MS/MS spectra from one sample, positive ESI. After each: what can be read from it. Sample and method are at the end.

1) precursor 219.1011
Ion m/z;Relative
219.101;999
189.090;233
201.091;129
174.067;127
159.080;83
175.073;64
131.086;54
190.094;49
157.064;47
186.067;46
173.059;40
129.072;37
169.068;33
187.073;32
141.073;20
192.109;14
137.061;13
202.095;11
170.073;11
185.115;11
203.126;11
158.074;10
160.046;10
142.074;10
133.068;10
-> Composition C13H15O3+; not identified further. tR 2.8 min.
Peaks: 131.086 = C10H11+ loss of C3H4O3; 157.064 = C11H9O+ loss of C2H6O2; 159.080 = C11H11O+ loss of C2H4O2; 173.059 = C11H9O2+ loss of C2H6O; 174.067 = C11H10O2+•; 186.067 = C12H10O2+•; 189.090 = C12H13O2+ loss of CH2O; 201.091 = C13H13O2+ loss of H2O; 219.101 = C13H15O3+ precursor

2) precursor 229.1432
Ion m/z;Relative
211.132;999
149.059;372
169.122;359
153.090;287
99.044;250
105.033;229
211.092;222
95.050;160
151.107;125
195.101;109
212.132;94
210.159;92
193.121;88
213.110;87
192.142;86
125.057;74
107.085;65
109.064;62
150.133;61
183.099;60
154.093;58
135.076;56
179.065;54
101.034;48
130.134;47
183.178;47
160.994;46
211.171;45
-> Composition C12H21O4+; not identified further. tR 2.4 min.
Peaks: 95.050 = C6H7O+; 99.044 = C5H7O2+; 105.033 = C7H5O+; 107.085 = C8H11+; 109.064 = C7H9O+; 149.059 = C9H9O2+ loss of C3H12O2; 153.090 = C9H13O2+ loss of C3H8O2; 169.122 = C10H17O2+ loss of C2H4O2; 193.121 = C12H17O2+ loss of 2 H2O; 195.101 = C11H15O3+ loss of CH6O; 211.132 = C12H19O3+ loss of H2O

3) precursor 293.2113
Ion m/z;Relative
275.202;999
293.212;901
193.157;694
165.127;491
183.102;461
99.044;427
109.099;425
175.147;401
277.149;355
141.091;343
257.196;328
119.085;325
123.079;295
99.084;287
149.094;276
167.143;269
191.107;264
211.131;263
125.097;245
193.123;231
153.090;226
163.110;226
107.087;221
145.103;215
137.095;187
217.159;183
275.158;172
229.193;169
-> Composition C18H29O3+; not identified further. tR 3.6 min.
Peaks: 99.044 = C5H7O2+; 119.085 = C9H11+; 137.095 = C9H13O+; 141.091 = C8H13O2+; 153.090 = C9H13O2+; 165.127 = C11H17O+; 167.143 = C11H19O+; 175.147 = C13H19+; 183.102 = C10H15O3+; 191.107 = C12H15O2+; 193.123 = C12H17O2+; 193.157 = C13H21O+; 211.131 = C12H19O3+ loss of C6H10; 217.159 = C15H21O+ loss of C3H8O2; 229.193 = C17H25+ loss of CH2O2 + H2O; 275.202 = C18H27O2+ loss of H2O; 293.212 = C18H29O3+ precursor

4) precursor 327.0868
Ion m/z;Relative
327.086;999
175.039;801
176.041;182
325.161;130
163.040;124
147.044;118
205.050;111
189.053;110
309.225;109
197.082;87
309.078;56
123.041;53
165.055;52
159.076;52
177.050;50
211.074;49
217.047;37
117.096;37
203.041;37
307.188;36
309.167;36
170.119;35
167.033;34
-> Composition C18H15O6+; not identified further. tR 2.8 min.
Peaks: 147.044 = C9H7O2+; 165.055 = C9H9O3+; 167.033 = C8H7O4+; 175.039 = C10H7O3+; 189.053 = C11H9O3+; 205.050 = C11H9O4+; 211.074 = C14H11O2+; 217.047 = C12H9O4+; 327.086 = C18H15O6+ precursor

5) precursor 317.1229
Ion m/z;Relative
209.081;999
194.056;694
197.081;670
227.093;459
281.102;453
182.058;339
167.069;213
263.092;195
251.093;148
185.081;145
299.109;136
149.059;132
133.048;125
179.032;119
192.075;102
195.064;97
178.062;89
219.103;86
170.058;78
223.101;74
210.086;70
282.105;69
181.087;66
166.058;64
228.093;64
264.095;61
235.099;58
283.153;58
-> C14H21O8+; most likely C14H20O8 as [M+H]+. No structure assigned. tR 2.4 min.
Peaks: 133.048 = C5H9O4+; 149.059 = C9H9O2+; 167.069 = C9H11O3+; 181.087 = C10H13O3+; 182.058 = C9H10O4+•; 185.081 = C9H13O4+; 194.056 = C10H10O4+•; 195.064 = C10H11O4+; 197.081 = C10H13O4+; 209.081 = C11H13O4+; 219.103 = C13H15O3+ loss of CH6O5; 263.092 = C14H15O5+ loss of 3 H2O; 281.102 = C14H17O6+ loss of 2 H2O

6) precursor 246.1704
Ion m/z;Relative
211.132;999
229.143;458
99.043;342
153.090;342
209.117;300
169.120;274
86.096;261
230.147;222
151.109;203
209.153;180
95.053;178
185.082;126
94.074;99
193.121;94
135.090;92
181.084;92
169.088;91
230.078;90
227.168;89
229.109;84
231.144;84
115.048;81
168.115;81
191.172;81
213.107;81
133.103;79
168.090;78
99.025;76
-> Composition C12H24NO4+; not identified further. tR 2.4 min.
Peaks: 99.043 = C5H7O2+; 153.090 = C9H13O2+ loss of C3H11NO2; 193.121 = C12H17O2+ loss of 2 H2O + NH3; 211.132 = C12H19O3+ loss of H2O + NH3; 229.143 = C12H21O4+ loss of NH3

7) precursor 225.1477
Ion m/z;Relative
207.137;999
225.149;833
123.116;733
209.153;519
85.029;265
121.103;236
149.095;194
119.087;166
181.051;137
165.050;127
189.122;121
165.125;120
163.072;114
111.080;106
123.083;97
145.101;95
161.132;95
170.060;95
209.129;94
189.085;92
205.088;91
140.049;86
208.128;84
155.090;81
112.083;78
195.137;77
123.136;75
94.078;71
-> Composition C13H21O3+; not identified further. tR 2.4 min.
Chance of each structure for C13H20O3 [M+H]+: 10% CC(=O)C=CC12OC1(C)CC(O)CC2(C)C; 5% 5-acetyl-1,2,2-trimethyl-6-oxabicyclo[3.2.2]nonan-7-one, CC(=O)C12CCC(C)(C)C(C)(CC1)C(=O)O2; 85% other
Peaks: 85.029 = C4H5O2+; 111.080 = C7H11O+; 123.116 = C9H15+; 145.101 = C11H13+ loss of C2H8O3; 149.095 = C10H13O+ loss of C3H8O2; 161.132 = C12H17+ loss of CH2O2 + H2O; 195.137 = C12H19O2+ loss of CH2O; 207.137 = C13H19O2+ loss of H2O; 225.149 = C13H21O3+ precursor

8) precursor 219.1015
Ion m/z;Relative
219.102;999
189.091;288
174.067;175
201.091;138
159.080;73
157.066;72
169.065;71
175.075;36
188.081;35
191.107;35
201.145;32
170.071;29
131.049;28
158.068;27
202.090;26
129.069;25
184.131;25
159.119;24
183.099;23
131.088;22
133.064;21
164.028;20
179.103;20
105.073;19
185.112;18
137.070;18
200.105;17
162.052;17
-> Composition C13H15O3+; not identified further. tR 2.8 min.
Peaks: 129.069 = C10H9+ loss of C3H6O3; 131.049 = C9H7O+ loss of C4H8O2; 133.064 = C9H9O+ loss of C4H6O2; 159.080 = C11H11O+ loss of C2H4O2; 169.065 = C12H9O+ loss of CH6O2; 174.067 = C11H10O2+•; 175.075 = C11H11O2+ loss of C2H4O; 188.081 = C12H12O2+•; 189.091 = C12H13O2+ loss of CH2O; 191.107 = C12H15O2+ loss of CO; 201.091 = C13H13O2+ loss of H2O; 219.102 = C13H15O3+ precursor

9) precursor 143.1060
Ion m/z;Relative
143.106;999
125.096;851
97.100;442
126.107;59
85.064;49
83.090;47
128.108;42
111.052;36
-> C8H15O2+; most likely C8H14O2 as [M+H]+. No structure assigned. Likely class: Lactones. tR 3.5 min.
Chance of each structure for C8H14O2 [M+H]+: 21% CCCC1CCCC(=O)O1; 12% gamma-Octanolactone, CCCCC1CCC(=O)O1; 67% other
Peaks: 85.064 = C5H9O+ loss of C3H6O; 97.100 = C7H13+ loss of CH2O2; 125.096 = C8H13O+ loss of H2O; 143.106 = C8H15O2+ precursor

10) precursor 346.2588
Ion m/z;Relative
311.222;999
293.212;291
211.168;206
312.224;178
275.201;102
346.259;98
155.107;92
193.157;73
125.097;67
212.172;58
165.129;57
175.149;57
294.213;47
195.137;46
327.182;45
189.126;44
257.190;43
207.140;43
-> C18H36NO5+; most likely C18H32O5 as [M+NH4]+. No structure assigned. tR 3.9 min.
Peaks: 125.097 = C8H13O+; 155.107 = C9H15O2+; 175.149 = C13H19+; 189.126 = C13H17O+; 211.168 = C13H23O2+; 257.190 = C18H25O+ loss of H11NO4; 275.201 = C18H27O2+ loss of H9NO3; 293.212 = C18H29O3+ loss of 2 H2O + NH3; 311.222 = C18H31O4+ loss of H2O + NH3; 346.259 = C18H36NO5+ precursor

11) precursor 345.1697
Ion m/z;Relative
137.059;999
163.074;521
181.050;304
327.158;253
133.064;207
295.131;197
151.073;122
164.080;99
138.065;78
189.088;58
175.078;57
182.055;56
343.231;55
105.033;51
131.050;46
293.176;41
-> Composition C20H25O5+; not identified further. Likely class: Dibenzylbutane lignans. tR 3.1 min.
Peaks: 105.033 = C7H5O+; 131.050 = C9H7O+; 133.064 = C9H9O+; 137.059 = C8H9O2+; 163.074 = C10H11O2+; 181.050 = C9H9O4+; 295.131 = C19H19O3+ loss of CH6O2; 327.158 = C20H23O4+ loss of H2O

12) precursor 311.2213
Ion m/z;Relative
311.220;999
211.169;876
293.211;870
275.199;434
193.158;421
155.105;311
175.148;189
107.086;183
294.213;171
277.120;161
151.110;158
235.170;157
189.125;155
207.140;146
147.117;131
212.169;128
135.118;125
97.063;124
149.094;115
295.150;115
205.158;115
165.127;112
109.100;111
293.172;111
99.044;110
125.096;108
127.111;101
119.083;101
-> Composition C18H31O4+; not identified further. tR 3.9 min.
Peaks: 97.063 = C6H9O+; 99.044 = C5H7O2+; 107.086 = C8H11+; 109.100 = C8H13+; 125.096 = C8H13O+; 127.111 = C8H15O+; 147.117 = C11H15+; 151.110 = C10H15O+; 165.127 = C11H17O+; 175.148 = C13H19+; 193.158 = C13H21O+; 205.158 = C14H21O+; 211.169 = C13H23O2+; 235.170 = C15H23O2+ loss of C3H8O2; 275.199 = C18H27O2+ loss of 2 H2O; 293.211 = C18H29O3+ loss of H2O; 311.220 = C18H31O4+ precursor

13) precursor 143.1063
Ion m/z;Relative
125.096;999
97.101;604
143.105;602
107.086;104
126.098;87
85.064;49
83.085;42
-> Composition C8H15O2+; not identified further. tR 2.8 min.
Peaks: 83.085 = C6H11+ loss of C2H4O2; 85.064 = C5H9O+ loss of C3H6O; 97.101 = C7H13+ loss of CH2O2; 107.086 = C8H11+ loss of 2 H2O; 125.096 = C8H13O+ loss of H2O; 143.105 = C8H15O2+ precursor

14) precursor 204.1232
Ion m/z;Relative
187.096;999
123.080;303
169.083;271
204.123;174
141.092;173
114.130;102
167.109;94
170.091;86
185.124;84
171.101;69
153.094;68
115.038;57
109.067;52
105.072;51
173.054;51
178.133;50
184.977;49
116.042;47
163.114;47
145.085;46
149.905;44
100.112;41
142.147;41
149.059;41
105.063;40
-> Composition C9H18NO4+; not identified further. tR 2.4 min.
Peaks: 100.112 = C6H14N+; 115.038 = C5H7O3+ loss of C4H11NO; 123.080 = C8H11O+ loss of CH7NO3; 145.085 = C7H13O3+ loss of C2H5NO; 187.096 = C9H15O4+ loss of NH3; 204.123 = C9H18NO4+ precursor

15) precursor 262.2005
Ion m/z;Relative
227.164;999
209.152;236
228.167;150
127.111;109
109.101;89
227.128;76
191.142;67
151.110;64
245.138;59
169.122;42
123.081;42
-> C13H28NO4+; most likely C13H24O4 as [M+NH4]+. No structure assigned. tR 3.0 min.
Peaks: 109.101 = C8H13+; 123.081 = C8H11O+; 127.111 = C8H15O+; 151.110 = C10H15O+; 169.122 = C10H17O2+ loss of C3H11NO2; 191.142 = C13H19O+ loss of H9NO3; 209.152 = C13H21O2+ loss of 2 H2O + NH3; 227.164 = C13H23O3+ loss of H2O + NH3

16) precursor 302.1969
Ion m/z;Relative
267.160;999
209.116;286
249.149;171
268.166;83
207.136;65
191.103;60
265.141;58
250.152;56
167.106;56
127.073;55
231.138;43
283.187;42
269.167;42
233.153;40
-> C15H28NO5+; most likely C15H24O5 as [M+NH4]+. No structure assigned. tR 3.3 min.
Peaks: 167.106 = C10H15O2+; 209.116 = C12H17O3+ loss of C3H11NO2; 231.138 = C15H19O2+ loss of H9NO3; 249.149 = C15H21O3+ loss of 2 H2O + NH3; 267.160 = C15H23O4+ loss of H2O + NH3

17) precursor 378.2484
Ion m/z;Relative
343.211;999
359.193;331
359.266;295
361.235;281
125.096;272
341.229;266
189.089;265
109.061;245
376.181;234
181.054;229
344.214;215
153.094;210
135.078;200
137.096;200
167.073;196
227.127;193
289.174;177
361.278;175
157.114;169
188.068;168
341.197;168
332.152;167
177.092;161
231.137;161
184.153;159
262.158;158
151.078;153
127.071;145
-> No annotation. tR 3.7 min.

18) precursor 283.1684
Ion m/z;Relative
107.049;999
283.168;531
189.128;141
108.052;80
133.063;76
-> Composition C19H23O2+; not identified further. tR 3.8 min.
Chance of each structure for C19H24O3 [M+H-H2O]+: 10% Centrolobol, Oc1ccc(CCCCC(O)CCc2ccc(O)cc2)cc1; 90% other
Peaks: 107.049 = C7H7O+; 189.128 = C13H17O+ loss of C6H6O; 283.168 = C19H23O2+ precursor

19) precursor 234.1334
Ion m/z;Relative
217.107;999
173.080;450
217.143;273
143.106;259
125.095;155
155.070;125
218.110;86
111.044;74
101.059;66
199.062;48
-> Composition C10H20NO5+; not identified further. tR 2.8 min.
Peaks: 101.059 = C5H9O2+; 111.044 = C6H7O2+; 125.095 = C8H13O+; 143.106 = C8H15O2+ loss of C2H5NO3; 155.070 = C8H11O3+ loss of C2H9NO2; 173.080 = C8H13O4+ loss of C2H7NO; 217.107 = C10H17O5+ loss of NH3

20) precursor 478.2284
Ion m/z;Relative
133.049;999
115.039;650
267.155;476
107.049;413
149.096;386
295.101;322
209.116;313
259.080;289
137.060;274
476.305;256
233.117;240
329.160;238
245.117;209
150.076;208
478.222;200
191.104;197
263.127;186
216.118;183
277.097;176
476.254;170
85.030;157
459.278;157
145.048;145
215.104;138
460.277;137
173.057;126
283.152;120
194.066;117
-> Composition C21H36NO11+; not identified further. tR 2.6 min.
Peaks: 107.049 = C7H7O+; 115.039 = C5H7O3+; 133.049 = C5H9O4+; 137.060 = C8H9O2+; 145.048 = C6H9O4+; 149.096 = C10H13O+; 150.076 = C5H12NO4+; 194.066 = C6H12NO6+; 209.116 = C12H17O3+; 233.117 = C14H17O3+; 245.117 = C15H17O3+; 259.080 = C11H15O7+; 283.152 = C15H23O5+; 295.101 = C11H19O9+; 329.160 = C16H25O7+; 478.222 = C21H36NO11+ precursor

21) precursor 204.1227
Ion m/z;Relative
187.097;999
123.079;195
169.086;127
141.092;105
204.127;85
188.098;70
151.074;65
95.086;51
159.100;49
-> C9H18NO4+; most likely C9H14O4 as [M+NH4]+. No structure assigned. tR 2.5 min.
Chance of each structure for C9H14O4 [M+NH4]+: 12% 5-(2-Methylpropyl)tetrahydro-2-oxo-3-furancarboxylic acid, CC(C)CC1CC(C(=O)O)C(=O)O1; 5% 5-Butyltetrahydro-2-oxo-3-furancarboxylic acid, CCCCC1CC(C(=O)O)C(=O)O1; 3% 3-(Carboxymethyl)-2,2-dimethylcyclobutanecarboxylic acid, CC1(C)C(CC(=O)O)CC1C(=O)O; 3% 4-butyl-5-oxooxolane-2-carboxylic acid, CCCCC1CC(C(=O)O)OC1=O; 77% other
Peaks: 95.086 = C7H11+; 151.074 = C9H11O2+ loss of 2 H2O + NH3; 159.100 = C8H15O3+ loss of CH3NO; 169.086 = C9H13O3+ loss of H2O + NH3; 187.097 = C9H15O4+ loss of NH3

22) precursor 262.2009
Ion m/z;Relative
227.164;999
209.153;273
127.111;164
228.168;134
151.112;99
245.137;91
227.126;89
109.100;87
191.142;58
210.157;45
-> C13H28NO4+; most likely C13H24O4 as [M+NH4]+. No structure assigned. tR 3.0 min.
Peaks: 109.100 = C8H13+; 127.111 = C8H15O+; 151.112 = C10H15O+; 191.142 = C13H19O+ loss of H9NO3; 209.153 = C13H21O2+ loss of 2 H2O + NH3; 227.164 = C13H23O3+ loss of H2O + NH3

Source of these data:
Source given for the study: Homo sapiens
Mass spectrometer: maXis
Preparation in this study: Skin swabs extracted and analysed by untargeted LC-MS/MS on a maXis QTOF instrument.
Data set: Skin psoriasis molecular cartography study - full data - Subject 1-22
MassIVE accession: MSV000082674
